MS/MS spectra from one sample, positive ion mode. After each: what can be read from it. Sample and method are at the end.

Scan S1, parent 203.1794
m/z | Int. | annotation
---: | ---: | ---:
147.117 | 9999 | C11H15+ loss of C4H8
105.070 | 5742 | C8H9+ loss of C7H14
119.085 | 4357 | C9H11+ loss of C6H12
133.101 | 3081 | C10H13+ loss of C5H10
145.100 | 2741 | C11H13+ loss of C4H10
91.054 | 1999 | C7H7+
107.085 | 1755 | C8H11+ loss of C7H12
95.086 | 1633 | C7H11+
131.086 | 1417 | C10H11+ loss of C5H12
109.102 | 1209 | C8H13+ loss of C7H10
148.120 | 1056 | 
161.133 | 929 | C12H17+ loss of C3H6
117.071 | 906 | C9H9+ loss of C6H14
159.117 | 859 | C12H15+ loss of C3H8
93.070 | 761 | C7H9+
203.180 | 729 | C15H23+ precursor
121.100 | 648 | 
81.070 | 615 | C6H9+
The ion is C15H23+. It comes off at 275 s.

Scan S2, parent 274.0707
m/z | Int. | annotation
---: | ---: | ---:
274.071 | 9999 | C14H12NO5+ precursor
231.052 | 4028 | C12H9NO4+•
259.047 | 1216 | C13H9NO5+•
203.057 | 530 | C11H9NO3+•
232.056 | 507 | 
228.065 | 398 | C13H10NO3+ loss of CH2O2
230.045 | 360 | C12H8NO4+ loss of C2H4O
256.060 | 254 | C14H10NO4+ loss of H2O
214.049 | 179 | C12H8NO3+ loss of C2H4O2
260.051 | 133 | 
246.075 | 133 | 
213.040 | 131 | 
241.037 | 124 | 
242.046 | 115 | 
200.071 | 91 | 
C14H12NO5+; most likely C14H11NO5 as [M+H]+. No structure assigned. It comes off at 277 s.

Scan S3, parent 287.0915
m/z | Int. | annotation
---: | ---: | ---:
153.018 | 9999 | C7H5O4+
161.059 | 2741 | C10H9O2+
133.065 | 1376 | C9H9O+
287.091 | 809 | C16H15O5+ precursor
154.022 | 785 | 
171.028 | 563 | 
162.063 | 271 | 
121.065 | 218 | C8H9O+
C16H14O5, seen as [M+H]+. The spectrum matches isosakuranetin, COc1ccc(C2CC(=O)c3c(O)cc(O)cc3O2)cc1 (MSI level 2). Class: Flavonoids. It comes off at 277 s.

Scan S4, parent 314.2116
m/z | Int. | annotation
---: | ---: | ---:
314.212 | 9999 | C20H28NO2+ precursor
299.188 | 1206 | C19H25NO2+•
284.165 | 1149 | C18H22NO2+ loss of C2H6
208.133 | 635 | C12H18NO2+
254.191 | 460 | C18H24N+ loss of C2H4O2
188.144 | 267 | C13H18N+
194.118 | 254 | C11H16NO2+
298.180 | 233 | C19H24NO2+ loss of CH4
285.168 | 222 | 
300.191 | 220 | 
234.149 | 203 | C14H20NO2+ loss of C6H8
238.160 | 181 | C17H20N+ loss of C3H8O2
269.213 | 122 | 
258.149 | 108 | C16H20NO2+ loss of C4H8
226.160 | 106 | 
157.101 | 102 | C12H13+
199.148 | 97 | C15H19+
268.205 | 92 | C19H26N+ loss of CH2O2
The ion is C20H28NO2+. It comes off at 278 s.

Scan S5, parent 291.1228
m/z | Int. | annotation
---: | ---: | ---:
219.065 | 9999 | C12H11O4+ loss of C4H8O
161.060 | 5722 | C10H9O2+
220.069 | 1081 | 
133.065 | 723 | C9H9O+
189.055 | 719 | C11H9O3+
162.063 | 511 | 
207.065 | 435 | C11H11O4+ loss of C5H8O
191.070 | 234 | 
105.070 | 223 | 
C16H19O5+; most likely C16H18O5 as [M+H]+. No structure assigned. It comes off at 279 s.
Candidates, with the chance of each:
Isosibiricin, COc1cc(OC)c2ccc(=O)oc2c1CC(=O)C(C)C as [M+H]+, p=0.10
Sibiricin, COc1cc(OC)c2ccc(=O)oc2c1CC1OC1(C)C as [M+H]+, p=0.04
Isomexoticin, COc1cc(OC)c2ccc(=O)oc2c1CC(O)C(C)(C)O as [M+H-H2O]+, p=0.03
not listed, p=0.83

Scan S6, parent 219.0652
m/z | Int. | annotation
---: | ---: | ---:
161.059 | 9999 | C10H9O2+ loss of C2H2O2
118.042 | 5991 | C8H6O+•
146.035 | 5502 | C9H6O2+•
133.065 | 5288 | C9H9O+ loss of C3H2O3
105.070 | 3564 | C8H9+
145.101 | 1712 | 
219.065 | 1514 | C12H11O4+ precursor
103.054 | 1445 | C8H7+
135.116 | 1407 | 
119.086 | 1205 | C9H11+ loss of C3O4
81.071 | 1081 | 
121.101 | 1014 | 
109.102 | 967 | 
91.053 | 911 | C7H7+
107.087 | 908 | 
133.100 | 896 | 
90.047 | 893 | 
159.117 | 879 | 
The ion is C12H11O4+. It comes off at 280 s.
Candidates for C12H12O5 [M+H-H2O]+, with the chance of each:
Murrayacarpin B, COc1cc(OC)c2ccc(=O)oc2c1CO, p=0.06
COc1cc(C=C(C)C(=O)O)cc2c1OCO2, p=0.05
not listed, p=0.89

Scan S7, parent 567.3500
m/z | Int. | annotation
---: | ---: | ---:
355.198 | 9999 | C16H27N4O5+
327.203 | 7363 | C15H27N4O4+
242.114 | 6791 | C10H16N3O4+
454.266 | 6064 | C21H36N5O6+
567.350 | 3545 | C27H47N6O7+ precursor
426.272 | 2469 | C20H36N5O5+
224.103 | 2403 | C10H14N3O3+
539.355 | 2333 | C26H47N6O6+ loss of CO
356.201 | 2112 | 
455.269 | 1590 | 
328.206 | 1410 | 
185.092 | 1203 | C8H13N2O3+
258.145 | 1087 | C11H20N3O4+
468.282 | 1057 | C22H38N5O6+ loss of C5H9NO
440.287 | 1036 | C21H38N5O5+
243.117 | 877 | 
540.357 | 781 | 
357.211 | 765 | 
C27H47N6O7+; most likely C27H46N6O7 as [M+H]+. No structure assigned. It comes off at 282 s.
Candidates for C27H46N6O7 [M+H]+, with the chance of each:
Cyclo(glycylleucylvalylleucylprolylseryl), CC(C)CC1N=C(O)C(C(C)C)N=C(O)C(CC(C)C)N=C(O)CN=C(O)C(CO)N=C(O)C2CCCN2C1=O, p=0.09
CCC(C)C1NC(=O)CNC(=O)C(CO)NC(=O)C2CCCN2C(=O)C(C(C)CC)NC(=O)C(C(C)C)NC1=O (in silico), p=0.06
not listed, p=0.85

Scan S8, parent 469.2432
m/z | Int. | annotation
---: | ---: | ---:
203.179 | 9999 | C15H23+
201.163 | 6703 | C15H21+
123.117 | 5248 | C9H15+
135.117 | 4787 | C10H15+
145.102 | 3442 | C11H13+
163.148 | 3440 | C12H19+
147.117 | 3188 | C11H15+
127.039 | 3061 | C6H7O3+
161.132 | 2976 | C12H17+
221.189 | 2905 | C15H25O+
121.101 | 2780 | C9H13+
133.101 | 2362 | C10H13+
159.118 | 2245 | 
204.182 | 2026 | 
109.101 | 1935 | C8H13+
219.175 | 1802 | C15H23O+
189.164 | 1799 | C14H21+
205.195 | 1787 | C15H25+
The ion is C24H37O9+. It comes off at 282 s.

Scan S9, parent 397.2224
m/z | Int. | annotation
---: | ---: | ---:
217.159 | 9999 | C15H21O+
235.169 | 7675 | C15H23O2+
137.096 | 4069 | C9H13O+
133.102 | 2064 | C10H13+
147.081 | 2013 | C10H11O+
175.149 | 1940 | C13H19+
161.096 | 1871 | C11H13O+
218.161 | 1571 | 
177.127 | 1560 | C12H17O+
189.164 | 1539 | C14H21+
236.173 | 1449 | 
175.112 | 1250 | C12H15O+
119.085 | 1230 | C9H11+
147.117 | 1201 | C11H15+
157.101 | 1180 | C12H13+
111.080 | 998 | C7H11O+
199.148 | 989 | C15H19+
151.112 | 985 | C10H15O+
C21H33O7+; most likely C21H32O7 as [M+H]+. No structure assigned. It comes off at 287 s.

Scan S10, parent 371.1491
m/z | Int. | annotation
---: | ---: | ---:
203.033 | 9999 | C11H7O4+
201.017 | 2417 | 
147.043 | 1695 | 
175.041 | 1451 | 
204.039 | 1226 | 
215.034 | 938 | C12H7O4+
139.077 | 729 | 
145.028 | 705 | C9H5O2+
173.022 | 677 | 
159.045 | 557 | C10H7O2+
202.022 | 557 | 
207.140 | 553 | 
159.119 | 517 | 
119.086 | 465 | C9H11+
91.054 | 437 | C7H7+
283.101 | 433 | 
207.059 | 405 | 
187.039 | 377 | 
The ion is C21H23O6+. It comes off at 290 s.

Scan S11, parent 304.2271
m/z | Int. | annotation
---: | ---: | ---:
304.227 | 9999 | C19H30NO2+ precursor
235.157 | 2210 | C14H21NO2+•
220.133 | 1301 | C13H18NO2+ loss of C6H12
221.140 | 680 | 
164.107 | 414 | C10H14NO+
236.161 | 312 | 
134.097 | 309 | C9H12N+
218.190 | 298 | C15H24N+ loss of C4H6O2
274.180 | 290 | C17H24NO2+ loss of C2H6
261.173 | 280 | C16H23NO2+•
222.147 | 217 | 
289.205 | 216 | 
202.122 | 216 | C13H16NO+
182.118 | 204 | C10H16NO2+
246.149 | 154 | C15H20NO2+ loss of C4H10
145.101 | 153 | C11H13+
196.134 | 145 | C11H18NO2+
159.117 | 145 | C12H15+
The ion is C19H30NO2+. It comes off at 294 s.

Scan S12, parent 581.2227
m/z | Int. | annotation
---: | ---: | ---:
163.039 | 9999 | C9H7O3+
153.127 | 8290 | C10H17O+
135.116 | 4638 | C10H15+
154.131 | 1149 | 
297.149 | 1100 | C19H21O3+
164.042 | 1030 | 
301.105 | 996 | 
175.039 | 763 | C10H7O3+
107.086 | 752 | C8H11+
136.120 | 625 | 
201.054 | 548 | C12H9O3+
579.221 | 482 | 
93.070 | 453 | C7H9+
189.054 | 425 | C11H9O3+
315.160 | 403 | C19H23O4+
213.053 | 346 | 
199.038 | 326 | 
127.040 | 279 | 
C28H37O13+; most likely C28H36O13 as [M+H]+. No structure assigned. Class: Fatty Acyls. It comes off at 296 s.

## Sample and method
Source given for the study: food metagenome
Acquired on: maXis
This injection: method: C18 reverse phase UHPLC, ESI positive, Bruker maXis impact HD; setting: solid material, frozen; material: Orange_peel; food category: food_source_plant; extract: ethanol-water (19:1)
Study: GFOP - Food - Beverage - Data set 1
